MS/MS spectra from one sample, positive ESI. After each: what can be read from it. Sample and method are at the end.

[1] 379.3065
1) 83.0864 = 818 = C6H11+
2) 85.1021 = 4546 = C6H13+
3) 89.0606 = 10000 = C4H9O2+
4) 97.1021 = 210 = C7H13+
5) 99.1176 = 366 = C7H15+
6) 133.0865 = 5610 = C6H13O3+
7) 141.1644 = 335 = C10H21+
8) 144.0450 = 221
9) 151.0971 = 480 = C6H15O4+
10) 177.1128 = 956 = C8H17O4+
11) 195.1236 = 297 = C8H19O5+
12) 213.1030 = 368
13) 239.1498 = 1816 = C10H23O6+
14) 297.2408 = 862
15) 299.2472 = 408
16) 379.3090 = 523 = precursor
-> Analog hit: Laureth-5 | CCCCCCCCCCCCOCCOCCOCCOCCOCCO | [M+H]+ | delta -28.0313 | -C2H4. Formula C20H42O6, [M+H]+. Likely change: C2H4 fewer (chain two carbons shorter). The scaffold is a hypothesis. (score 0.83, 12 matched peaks). Elutes at 425 s.

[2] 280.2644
1) 79.0551 = 1346 = C6H7+
2) 81.0708 = 9590 = C6H9+
3) 83.0864 = 5244 = C6H11+
4) 91.0551 = 1664 = C7H7+
5) 93.0707 = 2522 = C7H9+
6) 95.0864 = 10000 = C7H11+
7) 97.0656 = 1235 = C6H9O+
8) 97.1020 = 3723 = C7H13+
9) 100.0765 = 1852 = C5H10NO+
10) 105.0706 = 1703 = C8H9+
11) 107.0863 = 2341 = C8H11+
12) 109.1019 = 6860 = C8H13+
13) 114.0921 = 1794 = C6H12NO+
14) 119.0862 = 2394 = C9H11+
15) 121.1019 = 2898 = C9H13+
16) 123.1175 = 3452 = C9H15+
17) 133.1018 = 3770 = C10H13+
18) 135.1174 = 2208 = C10H15+
19) 137.1330 = 1537 = C10H17+
20) 147.1174 = 2651 = C11H15+
21) 149.1331 = 1927 = C11H17+
22) 161.1331 = 2365
23) 163.1487 = 1677 = C12H19+
24) 175.1488 = 1569
25) 179.1800 = 1285 = C13H23+
26) 245.2272 = 6670 = C18H29+
27) 263.2378 = 6133 = C18H31O+
28) 280.2644 = 4270 = precursor
-> The ion is C18H34NO+. Possibly formed in the source. (p = 0.99). Elutes at 426 s.

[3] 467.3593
1) 83.0864 = 1146 = C6H11+
2) 85.1021 = 4463 = C6H13+
3) 87.0449 = 379
4) 89.0606 = 10000 = C4H9O2+
5) 97.1020 = 242
6) 99.1176 = 419 = C7H15+
7) 117.0917 = 436 = C6H13O2+
8) 133.0865 = 5620 = C6H13O3+
9) 141.1644 = 399
10) 177.1129 = 1289 = C8H17O4+
11) 240.2332 = 301
12) 313.2748 = 306
13) 326.2784 = 246
14) 327.2023 = 350
-> C24H51O8+; most likely C24H50O8 as [M+H]+. No structure assigned. (p = 0.99). Elutes at 426 s.
Ranked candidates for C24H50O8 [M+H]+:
  CCCCCCCCCCOCCOCCOCCOCCOCCOCCOCCO 0.47
  other 0.53

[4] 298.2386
1) 81.0708 = 446 = C6H9+
2) 83.0865 = 1466 = C6H11+
3) 86.0973 = 10000 = C5H12N+
4) 93.0708 = 596 = C7H9+
5) 97.0657 = 209
6) 97.1020 = 345
7) 107.0863 = 540 = C8H11+
8) 111.0813 = 259
9) 121.1019 = 304
10) 132.1026 = 8052 = C6H14NO2+
11) 149.1331 = 1173 = C11H17+
12) 167.1437 = 228
13) 252.2331 = 780 = C16H30NO+
14) 298.2387 = 3745 = precursor
-> The ion is C17H32NO3+. (p = 0.99). Elutes at 427 s.

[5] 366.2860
1) 77.0607 = 984 = C3H9O2+
2) 81.0708 = 305
3) 83.0865 = 1791 = C6H11+
4) 85.1021 = 6567 = C6H13+
5) 87.0450 = 5659 = C4H7O2+
6) 89.0606 = 1909 = C4H9O2+
7) 97.1021 = 369
8) 99.1177 = 579 = C7H15+
9) 103.0398 = 9741 = C4H7O3+
10) 103.0762 = 3340 = C5H11O2+
11) 107.0710 = 780 = C4H11O3+
12) 131.0708 = 384
13) 133.0866 = 460 = C6H13O3+
14) 141.1643 = 473 = C10H21+
15) 147.0657 = 532 = C6H11O4+
16) 147.1022 = 3696 = C7H15O3+
17) 163.0971 = 10000 = C7H15O4+
18) 165.1128 = 1548 = C7H17O4+
19) 191.0921 = 2729 = C8H15O5+
20) 209.1028 = 5244 = C8H17O6+
21) 229.2171 = 976 = C14H29O2+
22) 303.2539 = 444 = C17H35O4+
23) 349.2597 = 2202 = C18H37O6+
-> C18H40NO6+; most likely C18H36O6 as [M+NH4]+. No structure assigned. Class: Carboxylic acids and derivatives. (p = 0.98). Elutes at 428 s.
Ranked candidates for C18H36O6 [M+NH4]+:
  2-[2-[2-(2-decoxyethoxy)ethoxy]ethoxy]acetic acid, CCCCCCCCCCOCCOCCOCCOCC(=O)O 0.44
  other 0.56

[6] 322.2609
1) 81.0709 = 245
2) 83.0865 = 1447 = C6H11+
3) 85.1021 = 6245 = C6H13+
4) 87.0450 = 4800 = C4H7O2+
5) 89.0606 = 1925 = C4H9O2+
6) 97.1020 = 282
7) 99.1176 = 459 = C7H15+
8) 103.0398 = 10000 = C4H7O3+
9) 103.0762 = 7148 = C5H11O2+
10) 107.0710 = 3586 = C4H11O3+
11) 119.0710 = 5762 = C5H11O3+
12) 121.0866 = 1558 = C5H13O3+
13) 141.1644 = 432 = C10H21+
14) 147.0658 = 4360 = C6H11O4+
15) 165.0764 = 4727 = C6H13O5+
16) 259.2277 = 650 = C15H31O3+
17) 305.2333 = 1536 = C16H33O5+
-> C16H36NO5+; most likely C16H32O5 as [M+NH4]+. No structure assigned. (p = 0.97). Elutes at 428 s.
Ranked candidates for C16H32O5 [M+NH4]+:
  2-[2-(2-decoxyethoxy)ethoxy]acetic acid, CCCCCCCCCCOCCOCCOCC(=O)O (in silico) 0.13
  other 0.87

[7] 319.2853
1) 85.1021 = 1693 = C6H13+
2) 89.0606 = 10000
3) 107.0711 = 429 = C4H11O3+
4) 133.0866 = 1808
5) 151.0972 = 2830 = C6H15O4+
-> The ion is C18H39O4+. Class: Organooxygen compounds. (p = 0.99). Elutes at 428 s.

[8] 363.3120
1) 85.1021 = 1539 = C6H13+
2) 89.0606 = 10000
3) 97.1021 = 254
4) 107.0711 = 578 = C4H11O3+
5) 110.0608 = 279
6) 133.0866 = 3567
7) 151.0972 = 636 = C6H15O4+
8) 177.1130 = 641
9) 195.1236 = 2125 = C8H19O5+
10) 363.3156 = 466 = precursor
-> The ion is C20H43O5+. Class: Organooxygen compounds. (p = 1.00). Elutes at 429 s.

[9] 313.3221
1) 86.0973 = 208
2) 268.2643 = 10000 = C17H34NO+
3) 313.3221 = 5591 = precursor
-> C19H41N2O+; most likely C19H40N2O as [M+H]+. No structure assigned. (p = 0.88). Elutes at 431 s.
Ranked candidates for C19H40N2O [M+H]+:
  N-[3-(dimethylamino)propyl]tetradecanamide, CCCCCCCCCCCCCC(=O)NCCCN(C)C 0.15
  other 0.85

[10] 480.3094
1) 81.0708 = 897 = C6H9+
2) 83.0864 = 649 = C6H11+
3) 93.0708 = 204
4) 95.0864 = 987 = C7H11+
5) 97.1020 = 525 = C7H13+
6) 98.9850 = 201
7) 107.0862 = 204
8) 109.1020 = 598 = C8H13+
9) 121.1019 = 422 = C9H13+
10) 123.1174 = 210
11) 135.1176 = 325
12) 155.0110 = 718 = C3H8O5P+
13) 216.0643 = 213
14) 225.1395 = 434
15) 265.2532 = 455 = C18H33O+
16) 268.2642 = 315
17) 269.2681 = 279
18) 300.3103 = 328
19) 308.2955 = 1399 = C20H38NO+
20) 339.2906 = 10000 = C21H39O3+
21) 359.2494 = 2188
22) 419.2573 = 286
23) 462.2993 = 331
-> Lipid: LPE 18:1 (C23H46NO7P, [M+H]+). Elutes at 432 s.

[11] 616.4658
1) 83.0864 = 379 = C6H11+
2) 85.1021 = 2683 = C6H13+
3) 87.0449 = 845 = C4H7O2+
4) 89.0606 = 10000 = C4H9O2+
5) 99.1178 = 243 = C7H15+
6) 117.0917 = 945 = C6H13O2+
7) 131.0709 = 252 = C6H11O3+
8) 133.0865 = 5664 = C6H13O3+
9) 141.1644 = 330
10) 161.1181 = 211 = C8H17O3+
11) 177.1128 = 1854 = C8H17O4+
12) 185.1904 = 354 = C12H25O+
13) 221.1393 = 407 = C10H21O5+
14) 229.2170 = 707 = C14H29O2+
15) 273.2432 = 529 = C16H33O3+
16) 459.2820 = 229
17) 599.4397 = 569 = C30H63O11+
18) 616.4736 = 321 = precursor
-> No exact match. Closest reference: Polidocanol, CCCCCCCCCCCCOCCOCCOCCOCCOCCOCCOCCOCCOCCO ([M+NH4]+ 600.4681), shifted by +15.9949 (+O). Formula C30H62O11, [M+NH4]+. Probably an extra oxygen (hydroxylated or oxidized form); the site is not known. The formula is firmer than the structure. Elutes at 432 s.

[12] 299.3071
1) 95.0864 = 267
2) 99.0925 = 1589 = C5H11N2+
3) 100.0765 = 954 = C5H10NO+
4) 109.1019 = 202
5) 117.1029 = 347
6) 211.2063 = 221
7) 240.2329 = 887 = C15H30NO+
8) 268.2643 = 10000 = C17H34NO+
9) 271.2751 = 316
10) 282.2797 = 1398 = C18H36NO+
11) 299.3064 = 3523 = precursor
-> The ion is C18H39N2O+. (p = 1.00). Elutes at 433 s.

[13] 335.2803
1) 83.0865 = 442 = C6H11+
2) 85.1021 = 3135
3) 89.0606 = 10000
4) 99.1175 = 320
5) 107.0711 = 647 = C4H11O3+
6) 133.0865 = 4338
7) 141.1641 = 206 = C10H21+
8) 151.0970 = 576 = C6H15O4+
9) 177.1131 = 837
10) 195.1234 = 3525 = C8H19O5+
11) 317.0758 = 214
-> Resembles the [M+H]+ spectrum of Tetraethyleneglycol monobutyl ether (CCCCOCCOCCOCCOCCO, m/z 251.1853); the precursor differs by +C6H12. That gives C18H38O5 ([M+H]+). The link is tentative. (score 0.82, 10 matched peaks). Elutes at 433 s.

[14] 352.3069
1) 83.0864 = 405 = C6H11+
2) 85.1021 = 3062 = C6H13+
3) 89.0606 = 10000
4) 99.1176 = 294
5) 107.0711 = 638 = C4H11O3+
6) 133.0865 = 4905
7) 141.1641 = 281
8) 151.0970 = 696 = C6H15O4+
9) 177.1129 = 1172
10) 195.1235 = 6392 = C8H19O5+
11) 229.2170 = 351
12) 335.2802 = 4854 = C18H39O5+
-> C18H42NO5+; most likely C18H38O5 as [M+NH4]+. No structure assigned. (p = 0.99). Elutes at 433 s.
Ranked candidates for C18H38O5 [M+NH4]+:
  2-[2-[2-(2-decoxyethoxy)ethoxy]ethoxy]ethanol, CCCCCCCCCCOCCOCCOCCOCCO 0.37
  2-[2-[2-[2-(8-methylnonoxy)ethoxy]ethoxy]ethoxy]ethanol, CC(C)CCCCCCCOCCOCCOCCOCCO 0.05
  other 0.58

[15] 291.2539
1) 83.0865 = 268
2) 85.1021 = 3613 = C6H13+
3) 89.0606 = 10000
4) 95.0863 = 266
5) 99.1176 = 250
6) 107.0711 = 515 = C4H11O3+
7) 109.1020 = 384
8) 133.0865 = 1904
9) 151.0971 = 4097 = C6H15O4+
-> The ion is C16H35O4+. Class: Organooxygen compounds. (p = 1.00). Elutes at 433 s.

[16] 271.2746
1) 81.0708 = 306
2) 83.0864 = 235
3) 95.0864 = 536 = C7H11+
4) 97.1020 = 244
5) 109.1019 = 427 = C8H13+
6) 183.1749 = 279
7) 240.2331 = 10000 = C15H30NO+
8) 254.2487 = 1267 = C16H32NO+
9) 271.2753 = 3406 = precursor
-> C16H35N2O+; most likely C16H34N2O as [M+H]+. No structure assigned. (p = 1.00). Elutes at 434 s.
Ranked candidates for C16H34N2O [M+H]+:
  N-[3-(methylamino)propyl]dodecanamide, CCCCCCCCCCCC(=O)NCCCNC 0.50
  other 0.50

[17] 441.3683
1) 89.0606 = 498
2) 99.0925 = 1030 = C5H11N2+
3) 133.0865 = 261
4) 163.0871 = 210
5) 174.1033 = 629
6) 228.1604 = 419 = C12H22NO3+
7) 240.2331 = 3274 = C15H30NO+
8) 241.1919 = 1458 = C13H25N2O2+
9) 242.1759 = 10000 = C13H24NO3+
10) 253.2647 = 771 = C16H33N2+
11) 254.2489 = 387
12) 259.2026 = 468 = C13H27N2O3+
13) 268.2643 = 838 = C17H34NO+
14) 271.2754 = 1500 = C16H35N2O+
15) 309.2910 = 545 = C19H37N2O+
16) 441.3631 = 2661
-> C25H49N2O4+; most likely C25H48N2O4 as [M+H]+. No structure assigned. Class: Fatty Acyls. (p = 0.97). Elutes at 434 s.

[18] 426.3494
1) 95.0865 = 274
2) 109.1021 = 207
3) 130.0658 = 906 = C9H8N+
4) 159.0923 = 4822 = C10H11N2+
5) 211.2064 = 271
6) 268.2644 = 10000 = C17H34NO+
7) 282.2802 = 235
8) 426.3495 = 9854 = precursor
-> Best ion formula, uncertain: C27H44N3O+. (p = 0.78). Elutes at 434 s.

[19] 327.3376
1) 286.3114 = 934 = C18H40NO+
2) 296.2958 = 10000 = C19H38NO+
3) 310.3114 = 1445 = C20H40NO+
4) 327.3381 = 3882 = precursor
-> C20H43N2O+; most likely C20H42N2O as [M+H]+. No structure assigned. (p = 0.93). Elutes at 434 s.
Ranked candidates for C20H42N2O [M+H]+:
  N-[3-(methylamino)propyl]hexadecanamide, CCCCCCCCCCCCCCCC(=O)NCCCNC 0.24
  CCCCCCCCCCCCCCCC(=O)N(C)CCCN (in silico) 0.03
  other 0.73

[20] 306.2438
1) 110.0608 = 610 = C6H8NO+
2) 194.1184 = 10000 = C11H16NO2+
3) 250.1811 = 9468 = C15H24NO2+
4) 306.2437 = 4155 = precursor
-> The ion is C19H32NO2+. (p = 0.96). Elutes at 434 s.

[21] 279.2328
1) 79.0551 = 2664 = C6H7+
2) 81.0708 = 8477 = C6H9+
3) 83.0865 = 3467 = C6H11+
4) 91.0552 = 1132 = C7H7+
5) 93.0708 = 4878 = C7H9+
6) 95.0864 = 9106 = C7H11+
7) 97.0657 = 1447 = C6H9O+
8) 97.1020 = 1465 = C7H13+
9) 107.0864 = 4636 = C8H11+
10) 109.1020 = 6626 = C8H13+
11) 111.0816 = 1489 = C7H11O+
12) 119.0861 = 1487 = C9H11+
13) 121.1020 = 5034 = C9H13+
14) 123.1173 = 2289 = C9H15+
15) 131.0862 = 1428 = C10H11+
16) 133.1018 = 1164 = C10H13+
17) 135.1175 = 5796 = C10H15+
18) 137.1331 = 1399 = C10H17+
19) 149.0968 = 1219 = C10H13O+
20) 149.1331 = 2104 = C11H17+
21) 153.1280 = 6284 = C10H17O+
22) 163.1124 = 1156 = C11H15O+
23) 163.1487 = 1344 = C12H19+
24) 173.1331 = 1489
25) 233.2277 = 1342 = C17H29+
26) 243.2116 = 2131 = C18H27+
27) 261.2223 = 3782 = C18H29O+
28) 279.2325 = 10000 = precursor
-> The ion is C18H31O2+. (p = 1.00). Elutes at 435 s.

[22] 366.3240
1) 83.0864 = 504 = C6H11+
2) 85.1021 = 5288 = C6H13+
3) 87.0449 = 267
4) 89.0606 = 10000
5) 91.0551 = 569 = C7H7+
6) 97.1020 = 768 = C7H13+
7) 99.1177 = 598 = C7H15+
8) 103.0398 = 257
9) 107.0711 = 688 = C4H11O3+
10) 133.0866 = 5640
11) 151.0972 = 818 = C6H15O4+
12) 163.0972 = 272
13) 177.1129 = 1453
14) 195.1236 = 7974 = C8H19O5+
15) 238.2535 = 290
16) 243.2327 = 325
17) 277.2171 = 267
18) 330.3168 = 775
19) 349.2961 = 7539 = C19H41O5+
-> C19H44NO5+; most likely C19H40O5 as [M+NH4]+. No structure assigned. (p = 0.99). Elutes at 437 s.
Ranked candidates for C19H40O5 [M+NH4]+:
  2-[2-[2-(2-undecoxyethoxy)ethoxy]ethoxy]ethanol, CCCCCCCCCCCOCCOCCOCCOCCO 0.23
  other 0.77

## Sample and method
Listed for the study as a whole: Epicoccum, Bacillus
MS platform: Q Exactive
Preparation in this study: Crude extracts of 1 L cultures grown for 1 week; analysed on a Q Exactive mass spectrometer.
Time: 1 week
Material: crude extract of culture
Project: Florida Citrus Strains crude extracts - 02212020
Repository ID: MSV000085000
